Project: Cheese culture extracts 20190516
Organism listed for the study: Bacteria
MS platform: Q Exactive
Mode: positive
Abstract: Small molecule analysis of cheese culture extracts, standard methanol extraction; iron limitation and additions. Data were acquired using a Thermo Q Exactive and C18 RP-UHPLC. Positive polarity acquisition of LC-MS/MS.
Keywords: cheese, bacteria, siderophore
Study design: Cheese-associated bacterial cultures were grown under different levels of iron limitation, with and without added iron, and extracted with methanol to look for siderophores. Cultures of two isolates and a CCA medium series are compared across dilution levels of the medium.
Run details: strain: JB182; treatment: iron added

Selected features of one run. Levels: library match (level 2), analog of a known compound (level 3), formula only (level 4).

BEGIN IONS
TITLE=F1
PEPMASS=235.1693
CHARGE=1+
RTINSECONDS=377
57.070 18 C4H9+
81.070 8 C6H9+
95.086 9 C7H11+
109.101 6 C8H13+
133.101 5 C10H13+
175.149 7 C13H19+
179.107 24 C11H15O2+
189.043 11
217.195 9
235.170 100 C15H23O2+ precursor
END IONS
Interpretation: Likely formula C15H22O2 ([M+H]+, ion C15H23O2+).
Chance of each structure for C15H22O2 [M+H]+: 22% 3,5-Ditert-butyl-4-hydroxybenzaldehyde, CC(C)(C)c1cc(C=O)cc(C(C)(C)C)c1O | 13% 3,5-Di-tert-butylsalicylaldehyde, CC(C)(C)c1cc(C=O)c(O)c(C(C)(C)C)c1 | 4% 3,5-Di-tert-butylbenzoic acid, CC(C)(C)c1cc(C(=O)O)cc(C(C)(C)C)c1 | 61% not listed

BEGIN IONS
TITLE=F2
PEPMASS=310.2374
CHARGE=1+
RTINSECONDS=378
67.055 15 C5H7+
70.065 30 C4H8N+
86.060 45 C4H8NO+
86.097 24 C5H12N+
95.086 16 C7H11+
104.071 46 C4H10NO2+
116.071 61 C5H10NO2+
236.201 100 C15H26NO+
292.228 60 C18H30NO2+
310.239 45 C18H32NO3+ precursor
END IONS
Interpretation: Ion formula probably C18H32NO3+.

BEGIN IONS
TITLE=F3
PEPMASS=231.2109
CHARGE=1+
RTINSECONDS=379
93.070 23 C7H9+
95.086 25 C7H11+
105.070 23 C8H9+
107.086 19 C8H11+
119.086 22 C9H11+
133.101 46 C10H13+
147.117 35 C11H15+
161.133 24 C12H17+
189.164 20 C14H21+
231.211 100 C17H27+ precursor
END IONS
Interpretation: Ion formula C17H27+; adduct and structure open.

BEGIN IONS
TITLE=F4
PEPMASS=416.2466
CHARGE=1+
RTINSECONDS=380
69.070 14 C5H9+
76.022 32 C2H6NS+
81.070 18 C6H9+
84.045 24 C4H6NO+
95.086 18 C7H11+
118.032 54 C4H8NOS+
130.050 100 C5H8NO3+
146.027 50 C5H8NO2S+
235.206 20 C16H27O+
310.220 14 C18H32NOS+
END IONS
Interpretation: Likely formula C21H37NO5S ([M+H]+, ion C21H38NO5S+). Likely class: Carboxylic acids and derivatives.

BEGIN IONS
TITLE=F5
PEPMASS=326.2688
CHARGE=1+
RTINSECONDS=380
100.076 100 C5H10NO+
101.060 4 C5H9O2+
118.086 9 C5H12NO2+
326.269 15 C19H36NO3+ precursor
END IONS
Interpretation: Ion formula C19H36NO3+; adduct and structure open.

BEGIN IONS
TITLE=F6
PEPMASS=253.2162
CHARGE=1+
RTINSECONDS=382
57.070 52 C4H9+
67.055 29 C5H7+
69.070 29 C5H9+
71.086 100 C5H11+
81.070 81 C6H9+
83.049 27 C5H7O+
85.101 45 C6H13+
95.086 68 C7H11+
155.143 52 C10H19O+
253.217 24 C16H29O2+ precursor
END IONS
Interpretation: Ion formula C16H29O2+; adduct and structure open.

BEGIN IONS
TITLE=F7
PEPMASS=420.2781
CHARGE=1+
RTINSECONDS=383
120.012 42 C3H6NO2S+
122.027 49 C3H8NO2S+
160.043 22 C6H10NO2S+
178.053 15 C6H12NO3S+
179.037 100 C6H11O4S+
196.064 64 C6H14NO4S+
299.258 15 C18H35O3+
312.254 24 C18H34NO3+
344.226 40 C18H34NO3S+
402.298 18
END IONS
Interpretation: Likely formula C21H41NO5S ([M+H]+, ion C21H42NO5S+).
Chance of each structure for C21H41NO5S [M+H]+: 23% CCCCCCCCCCCCCCC(=O)NC(CSCC(O)CO)C(=O)O (in silico) | 77% not listed

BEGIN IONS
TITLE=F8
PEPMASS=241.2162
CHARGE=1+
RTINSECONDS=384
67.055 31 C5H7+
69.070 36 C5H9+
81.070 53 C6H9+
83.086 30 C6H11+
85.101 54 C6H13+
95.086 77 C7H11+
109.101 46 C8H13+
113.096 91 C7H13O+
223.206 30 C15H27O+
241.217 100 C15H29O2+ precursor
END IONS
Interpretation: Ion formula C15H29O2+; adduct and structure open.

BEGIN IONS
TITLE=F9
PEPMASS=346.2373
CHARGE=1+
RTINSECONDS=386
81.070 4 C6H9+
83.086 5 C6H11+
95.086 4 C7H11+
120.081 100 C8H10N+
121.101 6 C9H13+
166.086 74 C9H12NO2+
305.144 4
346.238 17 C21H32NO3+ precursor
END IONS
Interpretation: Likely formula C21H31NO3 ([M+H]+, ion C21H32NO3+). Likely class: Carboxylic acids and derivatives.

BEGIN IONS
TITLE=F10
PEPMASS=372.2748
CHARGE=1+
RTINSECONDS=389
57.070 7 C4H9+
69.070 5 C5H9+
71.086 5 C5H11+
81.070 6 C6H9+
84.045 38 C4H6NO+
95.086 7 C7H11+
102.055 33 C4H8NO2+
109.101 4 C8H13+
130.050 100 C5H8NO3+
148.061 100 C5H10NO4+
END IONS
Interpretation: Likely formula C20H37NO5 ([M+H]+, ion C20H38NO5+). Likely class: Carboxylic acids and derivatives.
Chance of each structure for C20H37NO5 [M+H]+: 10% 2-(pentadecanoylamino)pentanedioic acid, CCCCCCCCCCCCCCC(=O)NC(CCC(=O)O)C(=O)O (in silico) | 90% not listed

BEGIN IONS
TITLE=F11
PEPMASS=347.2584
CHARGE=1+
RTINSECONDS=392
57.070 7 C4H9+
81.070 9 C6H9+
93.070 6 C7H9+
95.086 6 C7H11+
107.086 8 C8H11+
123.081 7 C8H11O+
135.081 18
177.128 24 C12H17O+
179.143 7 C12H19O+
347.259 100 C22H35O3+ precursor
END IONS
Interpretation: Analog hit: FA 18:4 | [M+H]+ | delta +70.0419 | +C4H6O. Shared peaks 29, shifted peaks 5. Formula C22H34O3, [M+H]+. The scaffold is a hypothesis.

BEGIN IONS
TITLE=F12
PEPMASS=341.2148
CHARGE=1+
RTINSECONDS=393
67.055 10 C5H7+
81.070 16 C6H9+
85.101 10 C6H13+
95.086 13 C7H11+
165.128 9 C11H17O+
211.115 14 C12H19OS+
275.201 15 C18H27O2+
313.220 9 C18H33O2S+
323.204 49 C19H31O2S+
341.214 100 C19H33O3S+ precursor
END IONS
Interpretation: Ion formula probably C19H33O3S+.

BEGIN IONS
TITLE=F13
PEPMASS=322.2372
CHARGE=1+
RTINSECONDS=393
67.055 5 C5H7+
70.066 53 C4H8N+
81.070 8 C6H9+
95.086 5 C7H11+
114.055 10 C5H8NO2+
116.071 100 C5H10NO2+
322.238 55 C19H32NO3+ precursor
END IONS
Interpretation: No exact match. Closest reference: 3-hydroxylauroyl proline, CCCCCCCCCC(O)CC(=O)N1CCCC1C(=O)O ([M+H-H2O]+ 296.2220), shifted by +26.0157 (+C2H2). 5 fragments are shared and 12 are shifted. Ion formula C19H32NO3+. Probably C2H2 more (two carbons and a double bond); the site is not known.

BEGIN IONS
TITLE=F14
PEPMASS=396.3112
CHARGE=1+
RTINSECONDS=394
55.055 5 C4H7+
71.086 10 C5H11+
72.081 100 C4H10N+
81.070 7 C6H9+
95.085 6 C7H11+
99.081 10 C6H11O+
118.086 47 C5H12NO2+
147.117 9 C11H15+
279.232 7 C18H31O2+
350.306 29 C22H40NO2+
END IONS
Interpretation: Level 3: related to FA 18:3 amide of norvaline, with +H2O (+18.0106 Da). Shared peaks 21, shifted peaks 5. That gives C23H42NO4+. Reads as water added: a hydrated form, or a less dehydrated ion of the same compound. The formula is firmer than the structure.

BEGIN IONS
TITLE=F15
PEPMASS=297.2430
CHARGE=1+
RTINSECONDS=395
57.070 46 C4H9+
67.055 57 C5H7+
81.070 92 C6H9+
93.070 39 C7H9+
95.086 100 C7H11+
109.101 85 C8H13+
121.101 46 C9H13+
135.117 39 C10H15+
279.232 93 C18H31O2+
297.240 62 C18H33O3+ precursor
END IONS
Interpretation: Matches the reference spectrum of FA 18:2;O: C18H32O3, ion [M+H]+.

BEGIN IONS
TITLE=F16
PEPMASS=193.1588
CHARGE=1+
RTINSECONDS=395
67.055 17 C5H7+
69.070 19 C5H9+
81.070 31 C6H9+
93.070 20 C7H9+
95.049 20 C6H7O+
95.086 35 C7H11+
109.101 18 C8H13+
123.081 28 C8H11O+
133.101 25 C10H13+
193.159 100 C13H21O+ precursor
END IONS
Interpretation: Ion formula C13H21O+; adduct and structure open.

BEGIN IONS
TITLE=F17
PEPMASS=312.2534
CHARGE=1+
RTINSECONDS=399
57.070 4 C4H9+
69.070 5 C5H9+
70.066 56 C4H8N+
83.086 4 C6H11+
86.097 6 C5H12N+
95.086 5 C7H11+
116.071 100 C5H10NO2+
224.238 7 C15H30N+
312.254 12 C18H34NO3+ precursor
END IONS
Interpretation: Ion formula C18H34NO3+; adduct and structure open. Likely class: Carboxylic acids and derivatives.

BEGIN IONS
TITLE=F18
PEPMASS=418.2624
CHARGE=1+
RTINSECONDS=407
55.018 13 C3H3O+
69.070 23 C5H9+
76.022 66 C2H6NS+
83.086 30 C6H11+
97.101 25 C7H13+
118.032 100 C4H8NOS+
130.050 19 C5H8NO3+
146.027 82 C5H8NO2S+
237.221 34 C16H29O+
312.236 33 C18H34NOS+
END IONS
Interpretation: Likely formula C21H39NO5S ([M+H]+, ion C21H40NO5S+). Likely class: Carboxylic acids and derivatives.
Chance of each structure for C21H39NO5S [M+H]+: 11% CCCCCCCCCCCCCC(CC(=O)O)SCC(NC(C)=O)C(=O)O (in silico) | 4% CCCCCCCCCCCCCC(O)CC(=O)SCC(NC(C)=O)C(=O)O (in silico) | 4% CCCCCCCC(SCC(NC(C)=O)C(=O)O)C(CCCCCC)C(=O)O (in silico) | 81% not listed

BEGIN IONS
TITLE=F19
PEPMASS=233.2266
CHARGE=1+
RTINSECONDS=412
67.055 17 C5H7+
79.055 15 C6H7+
81.070 19 C6H9+
93.070 21 C7H9+
95.086 18 C7H11+
107.086 17 C8H11+
121.101 100 C9H13+
135.117 38 C10H15+
215.180 27
233.227 50 C17H29+ precursor
END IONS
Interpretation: Ion formula C17H29+; adduct and structure open.
Chance of each structure for C17H30O [M+H-H2O]+: 9% heptadeca-7,9,12-trien-6-ol, CCCCC=CCC=CC=CC(O)CCCCC | 4% C=CCCCCCC(O)C=CC=CCCCCC (in silico) | 87% not listed

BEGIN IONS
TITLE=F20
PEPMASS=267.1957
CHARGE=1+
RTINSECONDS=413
67.055 43 C5H7+
69.070 30 C5H9+
81.070 58 C6H9+
93.070 30 C7H9+
95.086 100 C7H11+
101.023 65 C4H5O3+
109.101 46 C8H13+
111.044 35 C6H7O2+
189.164 38 C14H21+
249.185 43 C16H25O2+
END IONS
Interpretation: Ion formula C16H27O3+; adduct and structure open.
